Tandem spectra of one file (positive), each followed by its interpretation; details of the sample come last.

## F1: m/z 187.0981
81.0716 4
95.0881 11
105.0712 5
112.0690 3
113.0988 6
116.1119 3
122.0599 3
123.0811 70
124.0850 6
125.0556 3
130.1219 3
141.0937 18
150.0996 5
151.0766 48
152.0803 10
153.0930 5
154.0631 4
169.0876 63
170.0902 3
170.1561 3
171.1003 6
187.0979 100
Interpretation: Peaks explained: 169.0876 C9H13O3+, 151.0766 C9H11O2+, 123.0811 C8H11O+. The ion is C9H15O4+. Observed at 131 s.

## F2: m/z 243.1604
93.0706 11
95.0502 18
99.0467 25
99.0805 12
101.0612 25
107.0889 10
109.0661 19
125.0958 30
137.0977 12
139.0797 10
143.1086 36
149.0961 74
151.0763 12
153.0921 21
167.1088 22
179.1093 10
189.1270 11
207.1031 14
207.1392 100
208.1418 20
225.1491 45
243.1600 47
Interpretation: Main product ions: 225.1491 C13H21O3+, 207.1392 C13H19O2+, 149.0961 C10H13O+. The ion is C13H23O4+. Observed at 142 s.

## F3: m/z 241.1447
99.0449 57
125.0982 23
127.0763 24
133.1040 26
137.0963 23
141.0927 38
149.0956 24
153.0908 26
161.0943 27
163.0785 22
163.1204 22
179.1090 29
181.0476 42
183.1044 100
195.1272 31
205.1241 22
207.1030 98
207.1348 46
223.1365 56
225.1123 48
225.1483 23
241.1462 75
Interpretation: Main product ions: 207.1030 C12H15O3+, 183.1044 C10H15O3+. Best ion formula, uncertain: C13H21O4+. Observed at 165 s.

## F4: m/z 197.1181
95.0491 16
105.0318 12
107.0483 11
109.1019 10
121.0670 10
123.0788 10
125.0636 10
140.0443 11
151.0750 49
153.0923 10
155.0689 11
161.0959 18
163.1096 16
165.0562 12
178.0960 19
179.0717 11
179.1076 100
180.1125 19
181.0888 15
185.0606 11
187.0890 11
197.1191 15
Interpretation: Fragments: 179.1076 C11H15O2+, 151.0750 C9H11O2+. The ion is C11H17O3+. Observed at 167 s.
Possible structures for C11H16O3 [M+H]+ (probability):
  Loliolide, CC1(C)CC(O)CC2(C)OC(=O)C=C12 0.10
  something else 0.90

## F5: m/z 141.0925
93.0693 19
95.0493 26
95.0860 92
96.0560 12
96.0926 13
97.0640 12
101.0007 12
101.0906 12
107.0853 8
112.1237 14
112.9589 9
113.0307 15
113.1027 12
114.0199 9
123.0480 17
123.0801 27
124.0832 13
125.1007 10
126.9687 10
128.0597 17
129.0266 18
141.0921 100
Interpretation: Assigned ions: 123.0801 C8H11O+, 95.0860 C7H11+, 95.0493 C6H7O+. The ion is C8H13O2+. Observed at 147 s.

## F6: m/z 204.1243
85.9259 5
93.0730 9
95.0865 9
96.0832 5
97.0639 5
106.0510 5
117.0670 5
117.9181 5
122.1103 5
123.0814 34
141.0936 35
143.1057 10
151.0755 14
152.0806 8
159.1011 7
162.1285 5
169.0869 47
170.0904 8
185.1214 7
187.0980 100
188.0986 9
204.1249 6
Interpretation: Fragment formulas: 187.0980 C9H15O4+, 169.0869 C9H13O3+, 151.0755 C9H11O2+, 141.0936 C8H13O2+, 123.0814 C8H11O+, 95.0865 C7H11+. Ion C9H18NO4+, likely [M+NH4]+ of C9H14O4; structure open. Observed at 138 s.
Possible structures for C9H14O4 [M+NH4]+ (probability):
  5-(2-Methylpropyl)tetrahydro-2-oxo-3-furancarboxylic acid, CC(C)CC1CC(C(=O)O)C(=O)O1 0.12
  5-Butyltetrahydro-2-oxo-3-furancarboxylic acid, CCCCC1CC(C(=O)O)C(=O)O1 0.05
  3-(Carboxymethyl)-2,2-dimethylcyclobutanecarboxylic acid, CC1(C)C(CC(=O)O)CC1C(=O)O 0.03
  4-butyl-5-oxooxolane-2-carboxylic acid, CCCCC1CC(C(=O)O)OC1=O 0.03
  something else 0.77

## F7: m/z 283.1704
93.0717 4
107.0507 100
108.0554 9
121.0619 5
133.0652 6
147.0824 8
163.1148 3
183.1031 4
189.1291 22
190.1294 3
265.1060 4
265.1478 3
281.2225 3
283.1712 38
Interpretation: Peaks explained: 189.1291 C13H17O+, 147.0824 C10H11O+, 133.0652 C9H9O+, 107.0507 C7H7O+. The ion is C19H23O2+. Observed at 216 s.
Possible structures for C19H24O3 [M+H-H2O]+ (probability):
  Centrolobol, Oc1ccc(CCCCC(O)CCc2ccc(O)cc2)cc1 0.10
  something else 0.90

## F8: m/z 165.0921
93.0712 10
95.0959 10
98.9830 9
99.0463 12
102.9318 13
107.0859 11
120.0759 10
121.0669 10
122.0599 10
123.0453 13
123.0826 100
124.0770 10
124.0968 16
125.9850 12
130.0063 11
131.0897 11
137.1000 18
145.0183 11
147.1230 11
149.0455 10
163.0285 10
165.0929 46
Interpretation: Main product ions: 123.0826 C8H11O+, 123.0453 C7H7O2+. The ion is C10H13O2+. Observed at 165 s.

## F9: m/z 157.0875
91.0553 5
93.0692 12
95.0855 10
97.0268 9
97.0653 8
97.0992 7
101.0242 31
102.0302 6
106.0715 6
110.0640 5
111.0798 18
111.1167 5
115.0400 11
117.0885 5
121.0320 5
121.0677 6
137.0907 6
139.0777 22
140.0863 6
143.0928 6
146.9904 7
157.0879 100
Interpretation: Main product ions: 139.0777 C8H11O2+, 111.0798 C7H11O+, 101.0242 C4H5O3+. The ion is C8H13O3+. Observed at 202 s.

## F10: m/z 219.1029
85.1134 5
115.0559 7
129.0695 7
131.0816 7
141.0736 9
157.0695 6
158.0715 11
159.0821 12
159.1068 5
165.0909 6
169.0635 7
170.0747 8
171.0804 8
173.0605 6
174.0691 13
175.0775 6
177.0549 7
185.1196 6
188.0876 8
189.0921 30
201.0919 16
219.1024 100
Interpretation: Fragment formulas: 201.0919 C13H13O2+, 189.0921 C12H13O2+, 177.0549 C10H9O3+, 171.0804 C12H11O+, 159.0821 C11H11O+, 115.0559 C9H7+. The ion is C13H15O3+. Observed at 161 s.

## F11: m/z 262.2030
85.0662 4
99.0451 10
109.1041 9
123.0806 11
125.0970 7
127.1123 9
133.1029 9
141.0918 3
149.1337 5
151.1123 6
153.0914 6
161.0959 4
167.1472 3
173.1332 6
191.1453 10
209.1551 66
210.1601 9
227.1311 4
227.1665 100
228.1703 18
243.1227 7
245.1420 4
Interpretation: Ion C13H28NO4+, likely [M+NH4]+ of C13H24O4; structure open. Observed at 176 s.

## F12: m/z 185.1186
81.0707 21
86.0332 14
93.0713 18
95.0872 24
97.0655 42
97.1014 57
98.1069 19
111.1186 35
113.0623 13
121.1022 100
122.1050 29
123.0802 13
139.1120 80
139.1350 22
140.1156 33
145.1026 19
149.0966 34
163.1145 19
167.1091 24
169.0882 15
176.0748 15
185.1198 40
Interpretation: Peaks explained: 149.0966 C10H13O+, 139.1120 C9H15O+, 121.1022 C9H13+, 111.1186 C8H15+, 97.1014 C7H13+, 97.0655 C6H9O+. The ion is C10H17O3+. Observed at 209 s.

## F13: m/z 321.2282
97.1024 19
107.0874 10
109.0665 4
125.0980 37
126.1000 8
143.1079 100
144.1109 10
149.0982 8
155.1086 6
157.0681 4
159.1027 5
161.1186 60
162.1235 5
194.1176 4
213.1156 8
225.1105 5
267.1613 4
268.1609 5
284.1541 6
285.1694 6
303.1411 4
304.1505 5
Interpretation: Fragment formulas: 161.1186 C8H17O3+, 143.1079 C8H15O2+, 125.0980 C8H13O+, 97.1024 C7H13+. The ion is C16H33O6+. Observed at 159 s.

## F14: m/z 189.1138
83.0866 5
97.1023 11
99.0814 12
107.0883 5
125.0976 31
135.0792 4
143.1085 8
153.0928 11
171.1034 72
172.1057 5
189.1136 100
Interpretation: The precursor loses H2O (water) to 171.1034, H4O2 (two waters) to 153.0928, CH2O2 (formic acid (or H2O + CO)) to 143.1085. Azelaic acid, C9H16O4, [M+H]+, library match (level 2). SMILES O=C(O)CCCCCCCC(=O)O. (Lipids and lipid-like molecules / Fatty Acyls). Observed at 186 s.

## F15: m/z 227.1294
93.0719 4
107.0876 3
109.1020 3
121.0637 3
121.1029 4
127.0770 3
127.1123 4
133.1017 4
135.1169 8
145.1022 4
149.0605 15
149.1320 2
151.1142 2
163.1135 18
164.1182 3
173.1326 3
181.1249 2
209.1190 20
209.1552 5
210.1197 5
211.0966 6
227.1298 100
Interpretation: Assigned ions: 209.1190 C12H17O3+, 163.1135 C11H15O+, 149.0605 C9H9O2+. Ion C12H19O4+, likely [M+H]+ of C12H18O4; structure open. Observed at 219 s.

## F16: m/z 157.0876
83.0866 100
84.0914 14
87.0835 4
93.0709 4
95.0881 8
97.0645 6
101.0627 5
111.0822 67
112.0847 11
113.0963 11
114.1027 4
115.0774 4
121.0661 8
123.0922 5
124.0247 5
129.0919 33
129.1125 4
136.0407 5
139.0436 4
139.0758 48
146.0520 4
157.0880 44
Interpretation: Fragment formulas: 139.0758 C8H11O2+, 129.0919 C7H13O2+, 111.0822 C7H11O+, 83.0866 C6H11+. The ion is C8H13O3+. Observed at 153 s.

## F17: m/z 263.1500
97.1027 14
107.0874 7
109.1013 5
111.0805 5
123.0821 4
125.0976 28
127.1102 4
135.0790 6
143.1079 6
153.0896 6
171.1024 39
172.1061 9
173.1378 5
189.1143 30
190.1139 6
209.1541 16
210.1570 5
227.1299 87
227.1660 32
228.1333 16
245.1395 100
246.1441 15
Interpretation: Main product ions: 245.1395 C12H21O5+, 227.1299 C12H19O4+. Ion C12H23O6+, likely [M+H]+ of C12H22O6; structure open. Likely class: Hydroxy acids and derivatives. Observed at 180 s.

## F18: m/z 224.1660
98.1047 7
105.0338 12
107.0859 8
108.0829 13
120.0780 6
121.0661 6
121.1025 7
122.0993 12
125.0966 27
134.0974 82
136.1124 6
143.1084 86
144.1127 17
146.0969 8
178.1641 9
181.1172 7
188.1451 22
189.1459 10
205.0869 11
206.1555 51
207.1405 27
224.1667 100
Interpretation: Peaks explained: 207.1405 C13H19O2+, 206.1555 C13H20NO+, 188.1451 C13H18N+, 143.1084 C8H15O2+, 134.0974 C9H12N+, 125.0966 C8H13O+. Ion C13H22NO2+, likely [M+H]+ of C13H21NO2; structure open. Observed at 239 s.

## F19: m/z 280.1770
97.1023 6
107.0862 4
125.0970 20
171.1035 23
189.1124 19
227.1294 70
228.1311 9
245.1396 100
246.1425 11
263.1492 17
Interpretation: Assigned ions: 245.1396 C12H21O5+, 227.1294 C12H19O4+, 171.1035 C9H15O3+, 125.0970 C8H13O+. Tentative: MG 9:1;O2 (C12H22O6, [M+NH4]+). Compound class: monoacylglycerol. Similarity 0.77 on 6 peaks. Observed at 178 s.

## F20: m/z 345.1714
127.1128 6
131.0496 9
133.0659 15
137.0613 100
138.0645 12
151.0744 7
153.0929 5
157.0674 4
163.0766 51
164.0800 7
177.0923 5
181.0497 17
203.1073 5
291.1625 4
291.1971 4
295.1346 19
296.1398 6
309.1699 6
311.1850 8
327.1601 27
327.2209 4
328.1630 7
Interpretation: Assigned ions: 327.1601 C20H23O4+, 295.1346 C19H19O3+, 181.0497 C9H9O4+, 163.0766 C10H11O2+, 137.0613 C8H9O2+, 133.0659 C9H9O+. The ion is C20H25O5+. Likely class: Dibenzylbutane lignans. Observed at 176 s.

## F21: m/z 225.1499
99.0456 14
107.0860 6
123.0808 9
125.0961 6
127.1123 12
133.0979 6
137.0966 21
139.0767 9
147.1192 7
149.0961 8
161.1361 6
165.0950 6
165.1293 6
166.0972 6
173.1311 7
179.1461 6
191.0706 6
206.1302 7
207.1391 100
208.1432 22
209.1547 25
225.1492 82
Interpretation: The ion is C13H21O3+. Observed at 184 s.

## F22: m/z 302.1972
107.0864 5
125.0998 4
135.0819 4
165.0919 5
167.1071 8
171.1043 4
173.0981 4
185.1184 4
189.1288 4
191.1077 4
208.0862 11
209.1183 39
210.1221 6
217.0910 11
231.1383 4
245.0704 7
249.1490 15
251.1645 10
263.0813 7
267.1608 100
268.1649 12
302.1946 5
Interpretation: Peaks explained: 267.1608 C15H23O4+, 249.1490 C15H21O3+, 209.1183 C12H17O3+. Ion C15H28NO5+, likely [M+NH4]+ of C15H24O5; structure open. Observed at 183 s.

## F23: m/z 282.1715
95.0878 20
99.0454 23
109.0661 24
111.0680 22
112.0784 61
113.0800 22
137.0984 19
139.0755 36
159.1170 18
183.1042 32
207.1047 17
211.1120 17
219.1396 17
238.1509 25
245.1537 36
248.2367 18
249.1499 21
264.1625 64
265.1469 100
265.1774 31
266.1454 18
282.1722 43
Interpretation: Main product ions: 265.1469 C15H21O4+, 264.1625 C15H22NO3+. The ion is C15H24NO4+. Observed at 205 s.

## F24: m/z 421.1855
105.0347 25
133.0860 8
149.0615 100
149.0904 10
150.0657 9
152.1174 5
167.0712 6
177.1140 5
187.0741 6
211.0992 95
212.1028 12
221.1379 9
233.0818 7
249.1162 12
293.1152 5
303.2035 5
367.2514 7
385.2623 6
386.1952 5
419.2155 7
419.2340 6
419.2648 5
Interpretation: The ion is C22H29O8+. Likely class: Benzene and substituted derivatives. Observed at 198 s.

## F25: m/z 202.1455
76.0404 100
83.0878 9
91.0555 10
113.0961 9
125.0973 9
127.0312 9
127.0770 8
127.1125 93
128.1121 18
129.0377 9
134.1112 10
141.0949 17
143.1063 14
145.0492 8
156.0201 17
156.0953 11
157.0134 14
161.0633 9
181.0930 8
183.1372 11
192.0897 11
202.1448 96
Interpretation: Peaks explained: 143.1063 C8H15O2+, 127.1125 C8H15O+, 91.0555 C7H7+, 76.0404 C2H6NO2+. Ion C10H20NO3+, likely [M+H]+ of C10H19NO3; structure open. Likely class: Carboxylic acids and derivatives. Observed at 229 s.
Possible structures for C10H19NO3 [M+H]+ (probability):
  Capryloylglycine, CCCCCCCC(=O)NCC(=O)O 0.32
  something else 0.68

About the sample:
Species: Homo sapiens
Acquired on: maXis
Preparation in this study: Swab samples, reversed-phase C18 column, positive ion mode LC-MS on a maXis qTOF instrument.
Material: skin swab, navel
Method: C18 column, positive mode, maXis
Study: Surferbiome Morocco
